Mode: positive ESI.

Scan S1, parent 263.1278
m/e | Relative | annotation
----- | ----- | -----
107.0852 | 100 | C8H11+ (loss of C7H8O4)
135.0801 | 43 | C9H11O+ (loss of C6H8O3)
105.0693 | 41 | C8H9+ (loss of C7H10O4)
91.0544 | 40 | C7H7+ (loss of C8H12O4)
203.0705 | 34 | C12H11O3+ (loss of C3H8O)
147.0802 | 30 | C10H11O+ (loss of C5H8O3)
149.0956 | 30 | C10H13O+ (loss of C5H6O3)
79.0548 | 30 | C6H7+ (loss of C9H12O4)
177.0915 | 28 | C11H13O2+ (loss of C4H6O2)
175.0747 | 27 | C11H11O2+ (loss of C4H8O2)
121.0644 | 27 | C8H9O+ (loss of C7H10O3)
221.0812 | 18 | C12H13O4+ (loss of C3H6)
131.0853 | 18 | C10H11+ (loss of C5H8O4)
119.0863 | 16 | 
129.0695 | 13 | C10H9+ (loss of C5H10O4)
157.0642 | 12 | C11H9O+ (loss of C4H10O3)
193.0877 | 11 | 
135.0429 | 11 | C8H7O2+ (loss of C7H12O2)
147.0435 | 11 | C9H7O2+ (loss of C6H12O2)
149.0221 | 11 | C8H5O3+ (loss of C7H14O)
119.0581 | 10 | 
107.0482 | 10 | C7H7O+ (loss of C8H12O3)
108.0884 | 9 | 
93.0713 | 9 | 
161.0949 | 9 | C11H13O+ (loss of C4H6O3)
128.0614 | 9 | 
115.0541 | 9 | C9H7+ (loss of C6H12O4)
117.0688 | 9 | C9H9+ (loss of C6H10O4)
Call: Likely formula C15H18O4 ([M+H]+, ion C15H19O4+). (p = 0.93). It comes off at 3.9 min.

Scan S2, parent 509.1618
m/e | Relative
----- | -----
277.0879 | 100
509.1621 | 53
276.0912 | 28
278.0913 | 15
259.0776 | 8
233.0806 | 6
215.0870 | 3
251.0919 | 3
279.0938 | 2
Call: Unknown. It comes off at 4.4 min.

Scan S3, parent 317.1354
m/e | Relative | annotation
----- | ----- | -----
317.1361 | 100 | C16H22NaO5+ precursor
285.1083 | 15 | C15H18NaO4+ (loss of CH4O)
273.1452 | 10 | C15H22NaO3+ (loss of CO2)
267.0978 | 6 | 
259.0945 | 5 | 
286.1129 | 3 | 
299.1251 | 3 | C16H20NaO4+ (loss of H2O)
245.1503 | 3 | C14H22NaO2+ (loss of C2O3)
241.1179 | 2 | C14H18NaO2+ (loss of C2H4O3)
203.0318 | 2 | C9H8NaO4+ (loss of C7H14O)
219.1107 | 2 | 
199.0738 | 1 | C13H11O2+ (loss of C3H11NaO3)
158.0745 | 1 | 
217.0824 | 1 | C11H14NaO3+ (loss of C5H8O2)
289.1386 | 1 | C15H22NaO4+ (loss of CO)
268.1027 | 1 | 
175.0754 | 1 | C11H11O2+ (loss of C5H11NaO3)
274.1511 | 1 | 
157.0635 | 1 | C11H9O+ (loss of C5H13NaO4)
189.0895 | 1 | C12H13O2+ (loss of C4H9NaO3)
174.0660 | 1 | 
305.1105 | 1 | 
257.1165 | 1 | C16H17O3+ (loss of H5NaO2)
223.1098 | 1 | 
160.0751 | 1 | 
236.0637 | 1 | 
260.0959 | 1 | 
107.0835 | 1 | 
Call: Likely formula C16H22O5 ([M+Na]+, ion C16H22NaO5+). (p = 0.95). It comes off at 4.4 min.

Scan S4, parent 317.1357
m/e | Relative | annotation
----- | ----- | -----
317.1362 | 100 | C16H22NaO5+ precursor
285.1097 | 16 | C15H18NaO4+ (loss of CH4O)
273.1456 | 10 | C15H22NaO3+ (loss of CO2)
267.0992 | 7 | 
259.0969 | 4 | 
286.1169 | 3 | C15H19NaO4+•
299.1247 | 3 | C16H20NaO4+ (loss of H2O)
241.1219 | 2 | C16H17O2+ (loss of H5NaO3)
245.1500 | 2 | C14H22NaO2+ (loss of C2O3)
199.0740 | 2 | C13H11O2+ (loss of C3H11NaO3)
274.1503 | 2 | 
219.1140 | 1 | 
236.1756 | 1 | 
268.1022 | 1 | 
131.0709 | 1 | 
217.0809 | 1 | 
271.1263 | 1 | 
188.0771 | 1 | 
123.0801 | 1 | C8H11O+ (loss of C8H11NaO4)
257.1166 | 1 | C16H17O3+ (loss of H5NaO2)
260.0989 | 1 | 
242.1261 | 1 | 
305.1100 | 1 | 
174.0674 | 1 | 
241.0810 | 1 | 
225.0544 | 1 | 
243.0618 | 1 | C12H12NaO4+ (loss of C4H10O)
227.1070 | 1 | C15H15O2+ (loss of CH7NaO3)
Call: Likely formula C16H22O5 ([M+Na]+, ion C16H22NaO5+). (p = 0.95). It comes off at 4.4 min.

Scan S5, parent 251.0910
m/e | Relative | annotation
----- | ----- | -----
233.0806 | 100 | C13H13O4+ (loss of H2O)
205.0856 | 21 | C12H13O3+ (loss of CH2O2)
191.0698 | 14 | C11H11O3+ (loss of C2H4O2)
234.0843 | 11 | 
251.0909 | 10 | C13H15O5+ precursor
215.0698 | 8 | C13H11O3+ (loss of 2 H2O)
147.0802 | 6 | C10H11O+ (loss of C3H4O4)
203.0343 | 5 | C11H7O4+ (loss of C2H8O)
218.0571 | 4 | 
209.0812 | 4 | 
119.0849 | 3 | 
137.0954 | 3 | 
204.0409 | 2 | 
190.0616 | 2 | 
159.0804 | 2 | 
187.0751 | 2 | 
131.0852 | 2 | 
Call: Ion formula C13H15O5+; adduct and structure open. (p = 1.00). It comes off at 4.5 min.

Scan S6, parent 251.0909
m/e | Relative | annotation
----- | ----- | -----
233.0806 | 100 | C13H13O4+ (loss of H2O)
205.0854 | 19 | C12H13O3+ (loss of CH2O2)
191.0698 | 13 | C11H11O3+ (loss of C2H4O2)
234.0844 | 11 | 
251.0915 | 10 | C13H15O5+ precursor
215.0700 | 8 | C13H11O3+ (loss of 2 H2O)
147.0797 | 6 | C10H11O+ (loss of C3H4O4)
203.0336 | 4 | C11H7O4+ (loss of C2H8O)
119.0851 | 4 | 
209.0810 | 3 | 
218.0563 | 3 | 
204.0403 | 3 | 
187.0747 | 3 | 
190.0610 | 3 | 
137.0956 | 3 | 
163.0747 | 2 | 
206.0897 | 2 | 
159.0797 | 2 | 
Call: Ion formula C13H15O5+; adduct and structure open. (p = 1.00). It comes off at 4.5 min.

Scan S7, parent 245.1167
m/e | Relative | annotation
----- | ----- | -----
107.0850 | 100 | C8H11+ (loss of C7H6O3)
203.0703 | 60 | C12H11O3+ (loss of C3H6)
91.0539 | 52 | C7H7+ (loss of C8H10O3)
135.0799 | 37 | C9H11O+ (loss of C6H6O2)
105.0693 | 35 | C8H9+ (loss of C7H8O3)
79.0544 | 35 | C6H7+ (loss of C9H10O3)
149.0231 | 19 | C8H5O3+ (loss of C7H12)
119.0592 | 18 | 
147.0800 | 13 | C10H11O+ (loss of C5H6O2)
107.0486 | 13 | C7H7O+ (loss of C8H10O2)
129.0683 | 13 | 
128.0614 | 12 | C10H8+•
175.0754 | 11 | C11H11O2+ (loss of C4H6O)
117.0691 | 10 | C9H9+ (loss of C6H8O3)
119.0847 | 9 | C9H11+ (loss of C6H6O3)
174.0298 | 9 | 
115.0535 | 9 | C9H7+ (loss of C6H10O3)
221.0810 | 8 | 
204.0741 | 8 | 
157.0639 | 7 | C11H9O+ (loss of C4H8O2)
69.0331 | 7 | C4H5O+ (loss of C11H12O2)
123.0068 | 7 | 
159.0819 | 7 | 
175.0381 | 7 | C10H7O3+ (loss of C5H10)
105.0439 | 7 | 
133.0647 | 7 | C9H9O+ (loss of C6H8O2)
108.0888 | 6 | 
132.0567 | 6 | 
Call: Ion formula C15H17O3+; adduct and structure open. (p = 1.00). It comes off at 4.6 min.

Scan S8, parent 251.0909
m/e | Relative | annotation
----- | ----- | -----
233.0806 | 100 | C13H13O4+ (loss of H2O)
205.0856 | 19 | C12H13O3+ (loss of CH2O2)
191.0697 | 12 | C11H11O3+ (loss of C2H4O2)
251.0909 | 10 | C13H15O5+ precursor
234.0840 | 10 | 
215.0700 | 7 | C13H11O3+ (loss of 2 H2O)
147.0796 | 6 | C10H11O+ (loss of C3H4O4)
203.0335 | 5 | C11H7O4+ (loss of C2H8O)
218.0571 | 4 | 
119.0847 | 3 | 
204.0400 | 3 | 
209.0805 | 3 | 
190.0617 | 3 | 
187.0757 | 2 | 
131.0848 | 2 | 
159.0799 | 2 | 
206.0884 | 2 | 
137.0951 | 2 | 
Call: Ion formula C13H15O5+; adduct and structure open. (p = 1.00). It comes off at 4.6 min.

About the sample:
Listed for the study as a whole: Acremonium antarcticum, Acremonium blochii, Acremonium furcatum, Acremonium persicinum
MS platform: impact HD
Preparation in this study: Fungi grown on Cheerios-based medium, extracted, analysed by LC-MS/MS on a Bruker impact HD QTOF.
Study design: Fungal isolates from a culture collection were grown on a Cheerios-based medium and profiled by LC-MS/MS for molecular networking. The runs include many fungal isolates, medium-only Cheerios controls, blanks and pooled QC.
Sample: method: LC-MS/MS, Bruker impact HD; medium: Cheerios-based medium
Title: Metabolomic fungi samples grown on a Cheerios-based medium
